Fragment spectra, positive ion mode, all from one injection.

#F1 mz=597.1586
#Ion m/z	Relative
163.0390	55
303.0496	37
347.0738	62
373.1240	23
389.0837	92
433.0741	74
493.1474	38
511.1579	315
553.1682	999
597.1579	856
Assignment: C28H30NaO13+; most likely C28H30O13 as [M+Na]+. No structure assigned. Class: Organooxygen compounds. Estimated probability 0.99. Eluted at 6.3 min.
Peak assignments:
597.1579 = C28H30NaO13+ precursor
553.1682 = C27H30NaO11+ (CO2 lost)
511.1579 = C25H28NaO10+ (C3H2O3 lost)
433.0741 = C18H18NaO11+
389.0837 = C17H18NaO9+
347.0738 = C15H16NaO8+

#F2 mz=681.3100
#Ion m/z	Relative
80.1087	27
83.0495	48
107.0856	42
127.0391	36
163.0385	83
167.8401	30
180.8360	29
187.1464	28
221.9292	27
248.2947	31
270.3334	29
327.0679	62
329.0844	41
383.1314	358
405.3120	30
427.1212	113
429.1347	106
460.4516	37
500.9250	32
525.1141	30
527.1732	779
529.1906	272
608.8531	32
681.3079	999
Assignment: C32H50NaO14+; most likely C32H50O14 as [M+Na]+. No structure assigned. Estimated probability 0.95. Eluted at 6.3 min.
Peak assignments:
681.3079 = C32H50NaO14+ precursor
527.1732 = C22H32NaO13+
427.1212 = C17H24NaO11+
383.1314 = C16H24NaO9+
329.0844 = C12H18NaO9+
327.0679 = C12H16NaO9+
127.0391 = C6H7O3+
107.0856 = C8H11+
83.0495 = C5H7O+

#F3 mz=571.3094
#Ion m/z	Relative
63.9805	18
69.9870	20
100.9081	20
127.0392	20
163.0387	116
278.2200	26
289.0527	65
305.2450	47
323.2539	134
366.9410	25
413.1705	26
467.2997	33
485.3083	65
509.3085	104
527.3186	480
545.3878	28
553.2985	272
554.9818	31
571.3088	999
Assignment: C27H48NaO11+; most likely C27H48O11 as [M+Na]+. No structure assigned. Estimated probability 0.95. Eluted at 6.4 min.
Peak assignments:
571.3088 = C27H48NaO11+ precursor
553.2985 = C27H46NaO10+ (H2O lost)
527.3186 = C26H48NaO9+ (CO2 lost)
509.3085 = C26H46NaO8+ (CH2O3 lost)
485.3083 = C24H46NaO8+ (C3H2O3 lost)
305.2450 = C18H34NaO2+
289.0527 = C9H14NaO9+
127.0392 = C6H7O3+

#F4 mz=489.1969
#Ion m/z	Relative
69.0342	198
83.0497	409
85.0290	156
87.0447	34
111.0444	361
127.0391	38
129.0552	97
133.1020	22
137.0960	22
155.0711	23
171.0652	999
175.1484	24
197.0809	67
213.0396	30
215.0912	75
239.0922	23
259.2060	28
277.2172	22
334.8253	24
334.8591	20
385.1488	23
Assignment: Composition C22H33O12+; not identified further. Estimated probability 0.98. Eluted at 6.4 min.
Peak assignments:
215.0912 = C10H15O5+
197.0809 = C10H13O4+
171.0652 = C8H11O4+
129.0552 = C6H9O3+
111.0444 = C6H7O2+
85.0290 = C4H5O2+
83.0497 = C5H7O+
69.0342 = C4H5O+

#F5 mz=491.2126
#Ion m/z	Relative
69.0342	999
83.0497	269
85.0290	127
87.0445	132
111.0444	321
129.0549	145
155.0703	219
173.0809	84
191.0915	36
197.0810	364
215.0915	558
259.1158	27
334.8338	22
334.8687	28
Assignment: Composition C22H35O12+; not identified further. Estimated probability 0.99. Eluted at 6.5 min.
Peak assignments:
215.0915 = C10H15O5+
197.0810 = C10H13O4+
173.0809 = C8H13O4+
155.0703 = C8H11O3+
129.0549 = C6H9O3+
111.0444 = C6H7O2+
87.0445 = C4H7O2+
85.0290 = C4H5O2+
83.0497 = C5H7O+
69.0342 = C4H5O+

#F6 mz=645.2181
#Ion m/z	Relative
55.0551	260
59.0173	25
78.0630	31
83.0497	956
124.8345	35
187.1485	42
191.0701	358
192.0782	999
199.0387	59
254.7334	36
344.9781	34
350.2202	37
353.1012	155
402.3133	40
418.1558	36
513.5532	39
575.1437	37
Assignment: Level 4: C32H36O14 | [M+H]+. Eluted at 6.5 min.
Peak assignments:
353.1012 = C20H17O6+
199.0387 = C12H7O3+
192.0782 = C11H12O3+•
191.0701 = C11H11O3+
187.1485 = C14H19+
83.0497 = C5H7O+
55.0551 = C4H7+

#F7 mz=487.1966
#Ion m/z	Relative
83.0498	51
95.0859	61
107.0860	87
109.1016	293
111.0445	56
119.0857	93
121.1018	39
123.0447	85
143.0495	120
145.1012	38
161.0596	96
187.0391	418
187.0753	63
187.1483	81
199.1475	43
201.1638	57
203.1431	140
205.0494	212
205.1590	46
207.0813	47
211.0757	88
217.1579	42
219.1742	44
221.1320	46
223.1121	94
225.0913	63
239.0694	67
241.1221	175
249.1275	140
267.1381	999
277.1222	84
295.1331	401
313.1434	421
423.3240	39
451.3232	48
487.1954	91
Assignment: Best ion formula, uncertain: C26H31O9+. Another ion of the same compound would help confirm this. Estimated probability 0.54. Eluted at 6.5 min.
Peak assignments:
487.1954 = C26H31O9+ precursor
313.1434 = C19H21O4+
295.1331 = C19H19O3+
277.1222 = C19H17O2+
267.1381 = C18H19O2+
249.1275 = C18H17O+
241.1221 = C16H17O2+
225.0913 = C15H13O2+
223.1121 = C16H15O+
221.1320 = C17H17+
219.1742 = C15H23O+
217.1579 = C15H21O+
211.0757 = C14H11O2+
207.0813 = C15H11O+
205.1590 = C14H21O+
205.0494 = C11H9O4+
203.1431 = C14H19O+
201.1638 = C15H21+
199.1475 = C15H19+
187.1483 = C14H19+
187.0753 = C12H11O2+
187.0391 = C11H7O3+
161.0596 = C10H9O2+
143.0495 = C10H7O+
123.0447 = C7H7O2+
119.0857 = C9H11+
111.0445 = C6H7O2+
109.1016 = C8H13+
107.0860 = C8H11+
95.0859 = C7H11+
83.0498 = C5H7O+

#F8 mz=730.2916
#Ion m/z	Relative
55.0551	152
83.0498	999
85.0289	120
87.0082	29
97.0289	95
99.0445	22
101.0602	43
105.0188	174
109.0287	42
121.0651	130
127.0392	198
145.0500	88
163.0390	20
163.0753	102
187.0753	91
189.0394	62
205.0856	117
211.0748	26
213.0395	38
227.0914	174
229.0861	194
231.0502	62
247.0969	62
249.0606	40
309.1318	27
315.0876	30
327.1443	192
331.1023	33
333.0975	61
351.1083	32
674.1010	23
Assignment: C33H48NO17+; most likely C33H44O17 as [M+NH4]+. No structure assigned. Estimated probability 0.98. Eluted at 6.5 min.
Peak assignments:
333.0975 = C17H17O7+
327.1443 = C16H23O7+
249.0606 = C9H13O8+
247.0969 = C14H15O4+
231.0502 = C9H11O7+
229.0861 = C14H13O3+
227.0914 = C11H15O5+
205.0856 = C12H13O3+
189.0394 = C7H9O6+
187.0753 = C12H11O2+
163.0753 = C10H11O2+
145.0500 = C6H9O4+
127.0392 = C6H7O3+
121.0651 = C8H9O+
109.0287 = C6H5O2+
105.0188 = C3H5O4+
101.0602 = C5H9O2+
97.0289 = C5H5O2+
85.0289 = C4H5O2+
83.0498 = C5H7O+
55.0551 = C4H7+

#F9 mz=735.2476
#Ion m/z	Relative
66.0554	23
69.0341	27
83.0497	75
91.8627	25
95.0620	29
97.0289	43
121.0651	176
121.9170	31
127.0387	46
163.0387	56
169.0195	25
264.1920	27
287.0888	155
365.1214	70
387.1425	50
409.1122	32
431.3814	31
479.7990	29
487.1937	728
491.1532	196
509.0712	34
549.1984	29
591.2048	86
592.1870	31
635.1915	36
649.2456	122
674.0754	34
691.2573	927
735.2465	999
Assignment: C33H44NaO17+; most likely C33H44O17 as [M+Na]+. No structure assigned. Estimated probability 0.97. Eluted at 6.6 min.
Peak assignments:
735.2465 = C33H44NaO17+ precursor
691.2573 = C32H44NaO15+ (CO2 lost)
649.2456 = C30H42NaO14+ (C3H2O3 lost)
591.2048 = C27H36NaO13+
491.1532 = C22H28NaO11+
487.1937 = C24H32NaO9+
387.1425 = C19H24NaO7+
365.1214 = C16H22NaO8+
287.0888 = C14H16NaO5+
127.0387 = C6H7O3+
121.0651 = C8H9O+
97.0289 = C5H5O2+
83.0497 = C5H7O+

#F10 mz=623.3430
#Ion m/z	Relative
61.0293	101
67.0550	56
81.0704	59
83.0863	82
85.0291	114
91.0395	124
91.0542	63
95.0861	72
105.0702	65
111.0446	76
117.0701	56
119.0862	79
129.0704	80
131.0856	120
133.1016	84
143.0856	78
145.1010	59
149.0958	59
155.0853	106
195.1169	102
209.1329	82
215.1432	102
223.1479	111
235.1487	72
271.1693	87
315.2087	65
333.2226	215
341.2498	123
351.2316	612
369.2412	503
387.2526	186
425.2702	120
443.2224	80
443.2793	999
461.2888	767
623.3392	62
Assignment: Composition C33H51O11+; not identified further. Estimated probability 0.99. Eluted at 6.6 min.
Peak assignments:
623.3392 = C33H51O11+ precursor
461.2888 = C27H41O6+
443.2793 = C27H39O5+
425.2702 = C27H37O4+
387.2526 = C24H35O4+
351.2316 = C24H31O2+
333.2226 = C24H29O+
271.1693 = C18H23O2+
235.1487 = C18H19+
223.1479 = C17H19+
215.1432 = C15H19O+
209.1329 = C16H17+
195.1169 = C15H15+
155.0853 = C12H11+
149.0958 = C10H13O+
145.1010 = C11H13+
143.0856 = C11H11+
133.1016 = C10H13+
131.0856 = C10H11+
129.0704 = C10H9+
119.0862 = C9H11+
117.0701 = C9H9+
111.0446 = C6H7O2+
105.0702 = C8H9+
95.0861 = C7H11+
91.0542 = C7H7+
91.0395 = C3H7O3+
85.0291 = C4H5O2+
83.0863 = C6H11+
81.0704 = C6H9+
67.0550 = C5H7+
61.0293 = C2H5O2+

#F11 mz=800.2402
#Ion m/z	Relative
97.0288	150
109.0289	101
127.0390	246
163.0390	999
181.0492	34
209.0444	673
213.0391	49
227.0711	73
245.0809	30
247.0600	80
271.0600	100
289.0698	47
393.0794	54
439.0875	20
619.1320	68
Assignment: C38H42NO18+; most likely C38H38O18 as [M+NH4]+. No structure assigned. Estimated probability 0.91. Eluted at 6.6 min.
Peak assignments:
271.0600 = C15H11O5+
247.0600 = C13H11O5+
227.0711 = C14H11O3+
213.0391 = C9H9O6+
209.0444 = C10H9O5+
127.0390 = C6H7O3+
109.0289 = C6H5O2+
97.0288 = C5H5O2+

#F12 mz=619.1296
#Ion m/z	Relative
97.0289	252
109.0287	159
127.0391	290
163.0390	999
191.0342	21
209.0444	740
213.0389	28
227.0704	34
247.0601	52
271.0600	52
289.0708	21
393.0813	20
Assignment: Best ion formula, uncertain: C28H27O16+. Estimated probability 0.89. Eluted at 6.6 min.
Peak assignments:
271.0600 = C15H11O5+
247.0601 = C13H11O5+
209.0444 = C10H9O5+
127.0391 = C6H7O3+
109.0287 = C6H5O2+
97.0289 = C5H5O2+

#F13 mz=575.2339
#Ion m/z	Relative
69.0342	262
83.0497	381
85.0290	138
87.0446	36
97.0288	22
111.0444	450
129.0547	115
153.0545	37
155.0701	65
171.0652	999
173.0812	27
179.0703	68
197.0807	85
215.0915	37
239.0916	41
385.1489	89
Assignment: Formula only (level 4): C26H38O14, [M+H]+. Eluted at 6.6 min.
Peak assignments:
385.1489 = C18H25O9+
239.0916 = C12H15O5+
197.0807 = C10H13O4+
179.0703 = C10H11O3+
171.0652 = C8H11O4+
155.0701 = C8H11O3+
129.0547 = C6H9O3+
111.0444 = C6H7O2+
85.0290 = C4H5O2+
83.0497 = C5H7O+
69.0342 = C4H5O+

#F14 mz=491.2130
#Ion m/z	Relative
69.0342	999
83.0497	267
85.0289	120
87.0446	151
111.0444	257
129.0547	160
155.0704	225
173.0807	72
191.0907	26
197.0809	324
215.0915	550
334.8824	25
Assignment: Composition C22H35O12+; not identified further. Estimated probability 0.99. Eluted at 6.8 min.
Peak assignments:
215.0915 = C10H15O5+
197.0809 = C10H13O4+
173.0807 = C8H13O4+
155.0704 = C8H11O3+
129.0547 = C6H9O3+
111.0444 = C6H7O2+
87.0446 = C4H7O2+
85.0289 = C4H5O2+
83.0497 = C5H7O+
69.0342 = C4H5O+

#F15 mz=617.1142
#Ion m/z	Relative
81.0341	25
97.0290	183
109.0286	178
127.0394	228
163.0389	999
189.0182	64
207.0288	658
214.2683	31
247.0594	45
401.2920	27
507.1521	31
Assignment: Best ion formula, uncertain: C28H25O16+. Estimated probability 0.68. Eluted at 6.9 min.
Peak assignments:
247.0594 = C13H11O5+
207.0288 = C10H7O5+
127.0394 = C6H7O3+
109.0286 = C6H5O2+
97.0290 = C5H5O2+

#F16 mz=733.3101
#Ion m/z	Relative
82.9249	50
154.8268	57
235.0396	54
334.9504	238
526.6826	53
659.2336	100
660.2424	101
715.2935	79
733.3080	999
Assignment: Not annotated. Eluted at 7.1 min.

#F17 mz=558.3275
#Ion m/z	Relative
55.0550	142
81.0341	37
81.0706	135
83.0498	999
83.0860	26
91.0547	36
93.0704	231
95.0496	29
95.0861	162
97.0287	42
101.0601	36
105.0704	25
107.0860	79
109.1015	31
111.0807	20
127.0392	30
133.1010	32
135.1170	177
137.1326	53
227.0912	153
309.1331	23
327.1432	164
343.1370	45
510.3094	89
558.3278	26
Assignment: C28H48NO10+; most likely C28H44O10 as [M+NH4]+. No structure assigned. Class: Saccharolipids. Estimated probability 0.97. Eluted at 7.6 min.
Peak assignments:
558.3278 = C28H48NO10+ precursor
327.1432 = C16H23O7+
227.0912 = C11H15O5+
137.1326 = C10H17+
135.1170 = C10H15+
107.0860 = C8H11+
97.0287 = C5H5O2+
95.0861 = C7H11+
93.0704 = C7H9+
83.0498 = C5H7O+
81.0706 = C6H9+
55.0550 = C4H7+

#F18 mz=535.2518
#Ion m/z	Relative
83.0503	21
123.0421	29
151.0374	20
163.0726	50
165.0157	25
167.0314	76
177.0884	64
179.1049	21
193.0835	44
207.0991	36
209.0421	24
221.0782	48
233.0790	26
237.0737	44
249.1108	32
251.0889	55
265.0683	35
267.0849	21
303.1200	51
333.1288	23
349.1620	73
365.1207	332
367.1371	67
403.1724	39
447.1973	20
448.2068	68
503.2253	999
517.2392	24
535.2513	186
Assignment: C26H40NaO10+; most likely C26H40O10 as [M+Na]+. No structure assigned. Estimated probability 0.97. Eluted at 7.6 min.
Peak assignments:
535.2513 = C26H40NaO10+ precursor
503.2253 = C25H36NaO9+ (CH4O lost)
367.1371 = C16H24NaO8+
365.1207 = C16H22NaO8+
349.1620 = C17H26NaO6+
303.1200 = C15H20NaO5+
251.0889 = C11H16NaO5+
237.0737 = C10H14NaO5+
221.0782 = C10H14NaO4+
193.0835 = C9H14NaO3+
177.0884 = C9H14NaO2+
167.0314 = C6H8NaO4+
163.0726 = C8H12NaO2+

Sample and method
Source: Euthamia graminifolia
MS platform: Orbitrap Fusion
Setting: botanical garden, adult live plants
Material: leaf
Project: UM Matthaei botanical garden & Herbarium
Tags: Plant peptides
Repository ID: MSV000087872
